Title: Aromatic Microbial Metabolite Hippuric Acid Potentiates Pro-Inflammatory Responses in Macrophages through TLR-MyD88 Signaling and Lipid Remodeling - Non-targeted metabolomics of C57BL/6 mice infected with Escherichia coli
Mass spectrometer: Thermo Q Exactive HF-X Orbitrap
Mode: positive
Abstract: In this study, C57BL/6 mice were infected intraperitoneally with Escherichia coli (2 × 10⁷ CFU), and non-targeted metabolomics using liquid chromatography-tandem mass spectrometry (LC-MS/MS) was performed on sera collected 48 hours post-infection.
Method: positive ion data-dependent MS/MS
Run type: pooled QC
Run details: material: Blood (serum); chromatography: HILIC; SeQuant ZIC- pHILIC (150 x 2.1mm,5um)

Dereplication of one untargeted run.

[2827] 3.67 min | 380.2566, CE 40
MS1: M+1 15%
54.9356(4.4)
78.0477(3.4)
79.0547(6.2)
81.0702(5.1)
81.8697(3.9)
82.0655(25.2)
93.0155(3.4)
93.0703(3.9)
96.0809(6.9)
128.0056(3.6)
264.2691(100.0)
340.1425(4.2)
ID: C18H38NO5P, seen as [M+H]+: SPBP 18:1;O2. The places of the oxygens and of any double bond are not determined. Class: sphingoid base phosphate.
Peaks:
  79.0547: C6H7+
  81.0702: C6H9+
  82.0655: C5H8N+
  93.0703: C7H9+
  96.0809: C6H10N+

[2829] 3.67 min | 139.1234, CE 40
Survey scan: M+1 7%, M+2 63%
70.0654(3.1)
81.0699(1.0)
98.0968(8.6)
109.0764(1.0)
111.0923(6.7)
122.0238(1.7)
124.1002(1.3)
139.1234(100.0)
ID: The ion is C8H15N2+.
Peaks:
  70.0654: C4H8N+ (loss of C4H7N)
  81.0699: C6H9+ (loss of C2H6N2)
  98.0968: C6H12N+ (loss of C2H3N)
  109.0764: C6H9N2+ (loss of C2H6)
  111.0923: C6H11N2+ (loss of C2H4)
  139.1234: C8H15N2+ (precursor)

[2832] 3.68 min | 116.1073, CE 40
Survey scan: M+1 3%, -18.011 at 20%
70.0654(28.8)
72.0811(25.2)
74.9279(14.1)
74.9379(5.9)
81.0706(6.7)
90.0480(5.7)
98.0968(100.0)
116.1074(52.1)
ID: The ion is C6H14NO+.
Peaks:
  70.0654: C4H8N+ (loss of C2H6O)
  72.0811: C4H10N+ (loss of C2H4O)
  81.0706: C6H9+ (loss of H2O + NH3)
  98.0968: C6H12N+ (loss of H2O)
  116.1074: C6H14NO+ (precursor)

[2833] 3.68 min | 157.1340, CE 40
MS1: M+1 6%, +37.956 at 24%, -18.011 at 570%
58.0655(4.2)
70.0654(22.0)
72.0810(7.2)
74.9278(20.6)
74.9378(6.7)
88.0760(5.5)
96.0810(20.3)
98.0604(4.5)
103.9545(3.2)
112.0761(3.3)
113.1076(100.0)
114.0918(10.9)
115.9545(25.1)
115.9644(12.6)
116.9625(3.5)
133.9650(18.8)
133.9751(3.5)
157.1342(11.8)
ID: The ion is C8H17N2O+.
Peaks:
  58.0655: C3H8N+ (loss of C5H9NO)
  70.0654: C4H8N+ (loss of C4H9NO)
  72.0810: C4H10N+ (loss of C4H7NO)
  88.0760: C4H10NO+ (loss of C4H7N)
  96.0810: C6H10N+ (loss of C2H7NO)
  98.0604: C5H8NO+ (loss of C3H9N)
  113.1076: C6H13N2+ (loss of C2H4O)
  114.0918: C6H12NO+ (loss of C2H5N)
  157.1342: C8H17N2O+ (precursor)

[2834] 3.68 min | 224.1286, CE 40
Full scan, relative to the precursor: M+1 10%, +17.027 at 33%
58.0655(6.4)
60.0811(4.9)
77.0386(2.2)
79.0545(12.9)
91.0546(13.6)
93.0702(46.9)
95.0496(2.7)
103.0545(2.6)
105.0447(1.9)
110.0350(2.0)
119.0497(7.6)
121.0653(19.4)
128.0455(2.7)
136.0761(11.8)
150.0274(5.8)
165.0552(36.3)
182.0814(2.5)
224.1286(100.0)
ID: The ion is C12H18NO3+.
Peaks:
  58.0655: C3H8N+
  60.0811: C3H10N+
  77.0386: C6H5+
  79.0545: C6H7+
  91.0546: C7H7+
  93.0702: C7H9+
  95.0496: C6H7O+
  103.0545: C8H7+
  119.0497: C8H7O+
  121.0653: C8H9O+
  136.0761: C8H10NO+ (loss of C4H8O2)
  165.0552: C9H9O3+ (loss of C3H9N)
  182.0814: C9H12NO3+ (loss of C3H6)
  224.1286: C12H18NO3+ (precursor)
Candidates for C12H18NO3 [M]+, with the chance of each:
  tyrosine betaine, C[N+](C)(C)C(Cc1ccc(O)cc1)C(=O)O 10%
  C[N+](C)(C)CC(OC(=O)O)c1ccccc1 (in silico) 5%
  something else 85%

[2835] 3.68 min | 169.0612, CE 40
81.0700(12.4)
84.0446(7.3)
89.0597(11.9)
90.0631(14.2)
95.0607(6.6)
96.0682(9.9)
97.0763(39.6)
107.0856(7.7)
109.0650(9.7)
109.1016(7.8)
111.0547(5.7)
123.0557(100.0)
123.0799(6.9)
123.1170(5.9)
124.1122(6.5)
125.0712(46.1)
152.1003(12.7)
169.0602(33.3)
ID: Likely formula C7H8N2O3 ([M+H]+, ion C7H9N2O3+).
Peaks:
  81.0700: C6H9+ (loss of CN2O3)
  84.0446: C4H6NO+ (loss of C3H3NO2)
  95.0607: C5H7N2+ (loss of C2H2O3)
  97.0763: C5H9N2+ (loss of C2O3)
  111.0547: C5H7N2O+ (loss of C2H2O2)
  123.0557: C6H7N2O+ (loss of CH2O2)
  125.0712: C6H9N2O+ (loss of CO2)
  169.0602: C7H9N2O3+ (precursor)

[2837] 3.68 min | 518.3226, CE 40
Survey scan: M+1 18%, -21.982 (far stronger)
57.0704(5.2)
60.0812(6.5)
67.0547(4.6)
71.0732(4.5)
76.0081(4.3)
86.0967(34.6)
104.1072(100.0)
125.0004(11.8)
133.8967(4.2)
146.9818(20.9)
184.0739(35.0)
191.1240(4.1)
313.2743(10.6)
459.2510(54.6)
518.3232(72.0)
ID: Level 3: C24H50NO7P | [M+Na]+ | LPC 16:0 or isomer. Branching and the place of the chain on the backbone are not determined.
Peaks:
  86.0967: C5H12N+
  104.1072: C5H14NO+
  146.9818: C2H5NaO4P+
  313.2743: C19H37O3+
  459.2510: C21H41NaO7P+ (loss of C3H9N)
  518.3232: C24H50NNaO7P+ (precursor)

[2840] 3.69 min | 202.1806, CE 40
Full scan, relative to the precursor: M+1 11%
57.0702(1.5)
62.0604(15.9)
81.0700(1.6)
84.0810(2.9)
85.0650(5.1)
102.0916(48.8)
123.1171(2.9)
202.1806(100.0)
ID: [M+H]+ of 4-Hydroxy-1-(2-hydroxyethyl)-2,2,6,6-tetramethylpiperidine (C11H23NO2); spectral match. CC1(C)CC(O)CC(C)(C)N1CCO Regioisomers cannot be ruled out by MS2.
Peaks:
  62.0604: C2H8NO+
  81.0700: C6H9+
  84.0810: C5H10N+ tetrahydropyridinium (piperidine type)
  85.0650: C5H9O+
  102.0916: C5H12NO+
  123.1171: C9H15+ (loss of C2H9NO2)
  202.1806: C11H24NO2+ (precursor)

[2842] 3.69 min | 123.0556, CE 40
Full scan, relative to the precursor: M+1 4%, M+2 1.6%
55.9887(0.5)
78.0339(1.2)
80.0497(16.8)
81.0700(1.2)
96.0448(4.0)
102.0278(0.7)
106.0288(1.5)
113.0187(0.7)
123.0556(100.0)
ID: The ion is C6H7N2O+. Class: Pyridines and derivatives.
Peaks:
  78.0339: C5H4N+ (loss of CH3NO)
  80.0497: C5H6N+ (loss of HNCO)
  96.0448: C5H6NO+ (loss of HCN)
  106.0288: C6H4NO+ (loss of NH3)
  123.0556: C6H7N2O+ (precursor)

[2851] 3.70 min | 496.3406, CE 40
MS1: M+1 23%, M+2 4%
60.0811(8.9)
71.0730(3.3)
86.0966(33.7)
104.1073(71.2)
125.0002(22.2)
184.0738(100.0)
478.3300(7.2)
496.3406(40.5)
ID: lysophosphatidylcholine; LPC 16:0; C24H50NO7P; [M+H]+. Branching and the place of the chain on the backbone are not determined.
Peaks:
  60.0811: C3H10N+
  86.0966: C5H12N+
  104.1073: C5H14NO+
  125.0002: C2H6O4P+
  184.0738: C5H15NO4P+
  478.3300: C24H49NO6P+ (loss of H2O)
  496.3406: C24H51NO7P+ (precursor)

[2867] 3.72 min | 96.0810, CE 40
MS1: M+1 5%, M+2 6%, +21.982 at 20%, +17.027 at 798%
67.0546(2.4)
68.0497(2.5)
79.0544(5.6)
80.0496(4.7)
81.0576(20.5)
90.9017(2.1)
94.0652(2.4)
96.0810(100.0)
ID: The ion is C6H10N+.
Peaks:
  67.0546: C5H7+ (loss of CH3N)
  68.0497: C4H6N+ (loss of C2H4)
  79.0544: C6H7+ (loss of NH3)
  80.0496: C5H6N+ (loss of CH4)
  96.0810: C6H10N+ (precursor)

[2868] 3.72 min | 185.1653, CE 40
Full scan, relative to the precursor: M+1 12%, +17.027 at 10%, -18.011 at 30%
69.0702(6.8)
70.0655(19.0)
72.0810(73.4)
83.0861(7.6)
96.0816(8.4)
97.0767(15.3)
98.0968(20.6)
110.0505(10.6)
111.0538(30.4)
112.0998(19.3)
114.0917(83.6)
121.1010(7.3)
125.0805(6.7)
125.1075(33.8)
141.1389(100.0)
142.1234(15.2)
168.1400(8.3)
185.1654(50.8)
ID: The ion is C10H21N2O+.
Peaks:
  69.0702: C5H9+
  70.0655: C4H8N+
  72.0810: C4H10N+
  83.0861: C6H11+
  96.0816: C6H10N+ (loss of C4H11NO)
  97.0767: C5H9N2+ (loss of C5H12O)
  98.0968: C6H12N+ (loss of C4H9NO)
  114.0917: C6H12NO+ (loss of C4H9N)
  121.1010: C9H13+ (loss of CH8N2O)
  125.1075: C7H13N2+ (loss of C3H8O)
  141.1389: C8H17N2+ (loss of C2H4O)
  142.1234: C8H16NO+ (loss of C2H5N)
  185.1654: C10H21N2O+ (precursor)

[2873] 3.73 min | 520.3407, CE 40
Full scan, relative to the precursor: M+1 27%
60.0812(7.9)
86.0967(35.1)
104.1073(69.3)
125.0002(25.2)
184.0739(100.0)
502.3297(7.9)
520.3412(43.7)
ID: [M+H]+ of LPC 18:2, C26H50NO7P (rule-based lipid annotation). Double-bond position and branching are not determined.
Peaks:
  60.0812: C3H10N+
  86.0967: C5H12N+
  104.1073: C5H14NO+
  125.0002: C2H6O4P+
  184.0739: C5H15NO4P+
  502.3297: C26H49NO6P+ (loss of H2O)
  520.3412: C26H51NO7P+ (precursor)

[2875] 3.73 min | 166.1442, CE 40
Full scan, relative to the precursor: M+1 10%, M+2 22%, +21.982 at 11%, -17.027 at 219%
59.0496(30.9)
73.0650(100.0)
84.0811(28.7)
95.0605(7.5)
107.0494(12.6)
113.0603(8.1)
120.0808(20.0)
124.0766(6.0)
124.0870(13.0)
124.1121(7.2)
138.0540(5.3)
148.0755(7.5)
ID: The ion is C7H20NO3+. Class: Organooxygen compounds.
Peaks:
  59.0496: C3H7O+
  73.0650: C4H9O+ (loss of C3H11NO2)

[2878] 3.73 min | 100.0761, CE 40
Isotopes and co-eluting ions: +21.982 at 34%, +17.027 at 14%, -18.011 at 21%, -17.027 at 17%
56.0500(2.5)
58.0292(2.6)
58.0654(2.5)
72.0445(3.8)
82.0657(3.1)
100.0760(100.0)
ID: The ion is C5H10NO+.
Peaks:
  56.0500: C3H6N+ (loss of C2H4O)
  58.0292: C2H4NO+ (loss of C3H6)
  58.0654: C3H8N+ (loss of C2H2O)
  72.0445: C3H6NO+ (loss of C2H4)
  82.0657: C5H8N+ (loss of H2O)
  100.0760: C5H10NO+ (precursor)

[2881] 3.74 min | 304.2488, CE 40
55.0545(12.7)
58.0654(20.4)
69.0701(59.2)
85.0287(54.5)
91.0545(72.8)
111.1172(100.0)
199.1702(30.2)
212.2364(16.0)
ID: The ion is C16H34NO4+.
Peaks:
  55.0545: C4H7+
  69.0701: C5H9+
  85.0287: C4H5O2+
  91.0545: C7H7+
  111.1172: C8H15+
  199.1702: C12H23O2+

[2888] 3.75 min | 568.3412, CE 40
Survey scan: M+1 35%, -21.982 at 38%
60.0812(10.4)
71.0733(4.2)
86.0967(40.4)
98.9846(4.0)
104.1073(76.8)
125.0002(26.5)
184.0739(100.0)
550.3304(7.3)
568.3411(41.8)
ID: LPC 22:6, C30H50NO7P, [M+H]+; lysophosphatidylcholine by its class-specific fragments.
Peaks:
  60.0812: C3H10N+
  86.0967: C5H12N+
  98.9846: H4O4P+
  104.1073: C5H14NO+
  125.0002: C2H6O4P+
  184.0739: C5H15NO4P+
  550.3304: C30H49NO6P+ (loss of H2O)
  568.3411: C30H51NO7P+ (precursor)

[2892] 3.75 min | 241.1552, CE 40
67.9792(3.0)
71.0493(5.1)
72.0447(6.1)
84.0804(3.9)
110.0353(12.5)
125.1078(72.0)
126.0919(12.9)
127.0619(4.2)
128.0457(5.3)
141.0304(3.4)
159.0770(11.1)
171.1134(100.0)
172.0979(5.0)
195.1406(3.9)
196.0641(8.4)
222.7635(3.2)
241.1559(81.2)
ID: The ion is C12H21N2O3+. Class: Carboxylic acids and derivatives.
Peaks:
  71.0493: C4H7O+
  72.0447: C3H6NO+
  125.1078: C7H13N2+
  126.0919: C7H12NO+
  159.0770: C6H11N2O3+ (loss of C6H10)
  171.1134: C8H15N2O2+ (loss of C4H6O)
  172.0979: C8H14NO3+ (loss of C4H7N)
  241.1559: C12H21N2O3+ (precursor)

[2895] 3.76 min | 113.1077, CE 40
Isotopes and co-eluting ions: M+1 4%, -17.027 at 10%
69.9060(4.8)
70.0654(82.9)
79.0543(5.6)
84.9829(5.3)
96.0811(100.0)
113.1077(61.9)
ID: The ion is C6H13N2+.
Peaks:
  70.0654: C4H8N+ (loss of C2H5N)
  96.0811: C6H10N+ (loss of NH3)
  113.1077: C6H13N2+ (precursor)

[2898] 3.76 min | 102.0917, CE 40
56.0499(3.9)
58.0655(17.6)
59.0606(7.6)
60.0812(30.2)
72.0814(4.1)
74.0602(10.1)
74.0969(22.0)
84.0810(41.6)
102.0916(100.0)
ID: The ion is C5H12NO+.
Peaks:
  56.0499: C3H6N+ (loss of C2H6O)
  58.0655: C3H8N+ (loss of C2H4O)
  60.0812: C3H10N+ (loss of C2H2O)
  72.0814: C4H10N+ (loss of CH2O)
  74.0602: C3H8NO+ (loss of C2H4)
  74.0969: C4H12N+ (loss of CO)
  84.0810: C5H10N+ (loss of H2O)
  102.0916: C5H12NO+ (precursor)

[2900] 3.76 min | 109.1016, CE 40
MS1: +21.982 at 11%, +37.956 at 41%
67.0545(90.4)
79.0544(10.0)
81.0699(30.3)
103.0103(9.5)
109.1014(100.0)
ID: The ion is C8H13+. May be an in-source fragment.
Peaks:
  67.0545: C5H7+ (loss of C3H6)
  79.0544: C6H7+ (loss of C2H6)
  81.0699: C6H9+ (loss of C2H4)
  109.1014: C8H13+ (precursor)

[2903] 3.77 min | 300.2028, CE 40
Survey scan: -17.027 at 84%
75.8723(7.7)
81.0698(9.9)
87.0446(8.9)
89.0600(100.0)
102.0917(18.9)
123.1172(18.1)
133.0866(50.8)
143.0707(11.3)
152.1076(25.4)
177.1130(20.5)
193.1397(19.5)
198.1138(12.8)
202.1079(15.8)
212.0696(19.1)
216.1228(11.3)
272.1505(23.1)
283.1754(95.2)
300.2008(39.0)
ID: The ion is C12H30NO7+. Class: Organooxygen compounds.
Peaks:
  81.0698: C6H9+
  87.0446: C4H7O2+
  89.0600: C4H9O2+
  123.1172: C9H15+
  133.0866: C6H13O3+
  143.0707: C7H11O3+
  152.1076: C9H14NO+
  198.1138: C10H16NO3+
  202.1079: C9H16NO4+ (loss of C3H14O3)
  216.1228: C10H18NO4+ (loss of C2H12O3)
  283.1754: C12H27O7+ (loss of NH3)
  300.2008: C12H30NO7+ (precursor)

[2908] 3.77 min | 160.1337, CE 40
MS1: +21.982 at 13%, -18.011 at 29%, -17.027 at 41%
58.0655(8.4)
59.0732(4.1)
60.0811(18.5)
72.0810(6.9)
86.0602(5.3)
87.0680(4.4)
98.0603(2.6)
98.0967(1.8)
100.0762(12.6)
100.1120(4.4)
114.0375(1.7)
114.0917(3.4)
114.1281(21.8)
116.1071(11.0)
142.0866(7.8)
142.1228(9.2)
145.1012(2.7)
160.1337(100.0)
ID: The ion is C8H18NO2+.
Peaks:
  58.0655: C3H8N+
  60.0811: C3H10N+
  72.0810: C4H10N+ (loss of C4H8O2)
  86.0602: C4H8NO+ (loss of C4H10O)
  98.0603: C5H8NO+ (loss of C3H10O)
  98.0967: C6H12N+ (loss of C2H6O2)
  100.0762: C5H10NO+ (loss of C3H8O)
  100.1120: C6H14N+ (loss of C2H4O2)
  114.0917: C6H12NO+ (loss of C2H6O)
  114.1281: C7H16N+ (loss of CH2O2)
  116.1071: C6H14NO+ (loss of C2H4O)
  142.1228: C8H16NO+ (loss of H2O)
  160.1337: C8H18NO2+ (precursor)

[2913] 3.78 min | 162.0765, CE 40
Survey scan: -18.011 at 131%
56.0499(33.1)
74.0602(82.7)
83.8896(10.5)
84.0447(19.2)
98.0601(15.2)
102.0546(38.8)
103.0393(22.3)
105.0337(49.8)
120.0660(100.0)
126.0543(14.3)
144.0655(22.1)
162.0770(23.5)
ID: Likely formula C6H11NO4 ([M+H]+, ion C6H12NO4+).
Peaks:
  56.0499: C3H6N+
  74.0602: C3H8NO+ (loss of C3H4O3)
  84.0447: C4H6NO+ (loss of C2H6O3)
  98.0601: C5H8NO+ (loss of CH2O2 + H2O)
  102.0546: C4H8NO2+ (loss of C2H4O2)
  103.0393: C4H7O3+ (loss of C2H5NO)
  120.0660: C4H10NO3+ (loss of C2H2O)
  144.0655: C6H10NO3+ (loss of H2O)
  162.0770: C6H12NO4+ (precursor)
Candidates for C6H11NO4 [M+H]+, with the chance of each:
  N-acetyl-threonine, CC(=O)NC(C(=O)O)C(C)O 34%
  something else 66%

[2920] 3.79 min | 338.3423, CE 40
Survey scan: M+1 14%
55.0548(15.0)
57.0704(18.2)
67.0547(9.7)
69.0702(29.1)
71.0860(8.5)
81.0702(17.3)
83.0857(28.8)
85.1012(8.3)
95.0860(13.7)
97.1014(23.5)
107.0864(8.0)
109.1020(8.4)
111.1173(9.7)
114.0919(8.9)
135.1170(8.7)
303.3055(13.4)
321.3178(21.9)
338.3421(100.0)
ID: [M+H]+ of FA 22:1 amide, C22H43NO; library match, given at the level the spectrum supports. Double-bond position and branching are not determined.
Peaks:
  55.0548: C4H7+
  57.0704: C4H9+
  69.0702: C5H9+
  71.0860: C5H11+
  81.0702: C6H9+
  83.0857: C6H11+
  95.0860: C7H11+
  97.1014: C7H13+
  107.0864: C8H11+
  109.1020: C8H13+
  111.1173: C8H15+
  114.0919: C6H12NO+
  135.1170: C10H15+
  303.3055: C22H39+ (loss of H2O + NH3)
  338.3421: C22H44NO+ (precursor)

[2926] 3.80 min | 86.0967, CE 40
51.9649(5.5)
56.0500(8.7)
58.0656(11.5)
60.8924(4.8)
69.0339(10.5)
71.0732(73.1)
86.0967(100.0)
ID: The ion is C5H12N+. May be an in-source fragment.
Peaks:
  56.0500: C3H6N+ (loss of C2H6)
  58.0656: C3H8N+ (loss of C2H4)
  86.0967: C5H12N+ (precursor)

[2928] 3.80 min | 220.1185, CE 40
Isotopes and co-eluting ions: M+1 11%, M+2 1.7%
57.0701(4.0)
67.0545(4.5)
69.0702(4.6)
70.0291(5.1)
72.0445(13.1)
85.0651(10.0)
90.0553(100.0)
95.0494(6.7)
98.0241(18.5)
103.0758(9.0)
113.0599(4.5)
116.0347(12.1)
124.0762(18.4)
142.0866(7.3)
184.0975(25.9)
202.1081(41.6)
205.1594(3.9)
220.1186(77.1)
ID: C9H17NO5, seen as [M+H]+. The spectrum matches pantothenic acid, CC(C)(CO)C(O)C(=O)NCCC(=O)O (MSI level 2). Stereochemistry is not determined. (Organic oxygen compounds / Organooxygen compounds).
Peaks:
  57.0701: C4H9+
  67.0545: C5H7+
  69.0702: C5H9+
  70.0291: C3H4NO+
  72.0445: C3H6NO+
  85.0651: C5H9O+
  90.0553: C3H8NO2+
  95.0494: C6H7O+
  98.0241: C4H4NO2+
  103.0758: C5H11O2+ from *C(O)C(C)(C)CO
  113.0599: C6H9O2+
  116.0347: C4H6NO3+ from *C(=O)NCCC(=O)O
  124.0762: C7H10NO+ (loss of C2H8O4)
  142.0866: C7H12NO2+ (loss of C2H6O3)
  184.0975: C9H14NO3+ (loss of 2 H2O)
  202.1081: C9H16NO4+ (loss of H2O)
  220.1186: C9H18NO5+ (precursor)

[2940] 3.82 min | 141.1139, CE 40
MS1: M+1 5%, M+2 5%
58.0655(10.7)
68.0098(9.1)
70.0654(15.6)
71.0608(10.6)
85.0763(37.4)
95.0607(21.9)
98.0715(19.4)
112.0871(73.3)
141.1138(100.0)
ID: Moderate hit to Methenamine, C1N2CN3CN1CN(C2)C3; C6H12N4 as [M+H]+. The formula is firmer than the structure.
Peaks:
  58.0655: C3H8N+ (loss of C3H5N3)
  71.0608: C3H7N2+ (loss of C3H6N2)
  85.0763: C4H9N2+ (loss of C2H4N2)
  98.0715: C4H8N3+ (loss of C2H5N)
  112.0871: C5H10N3+ (loss of CH3N)
  141.1138: C6H13N4+ (precursor)

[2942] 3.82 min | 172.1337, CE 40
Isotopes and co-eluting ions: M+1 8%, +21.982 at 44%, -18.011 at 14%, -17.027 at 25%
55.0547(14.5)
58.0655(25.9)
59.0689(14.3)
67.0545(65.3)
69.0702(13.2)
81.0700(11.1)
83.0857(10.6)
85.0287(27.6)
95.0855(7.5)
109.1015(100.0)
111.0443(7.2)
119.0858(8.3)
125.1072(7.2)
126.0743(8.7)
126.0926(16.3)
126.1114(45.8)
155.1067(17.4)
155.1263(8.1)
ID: The ion is C9H18NO2+.
Peaks:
  55.0547: C4H7+
  67.0545: C5H7+
  69.0702: C5H9+
  81.0700: C6H9+ (loss of C3H9NO2)
  83.0857: C6H11+ (loss of C3H7NO2)
  85.0287: C4H5O2+ (loss of C5H13N)
  95.0855: C7H11+ (loss of C2H7NO2)
  109.1015: C8H13+ (loss of CH5NO2)
  119.0858: C9H11+ (loss of 2 H2O + NH3)
  155.1067: C9H15O2+ (loss of NH3)
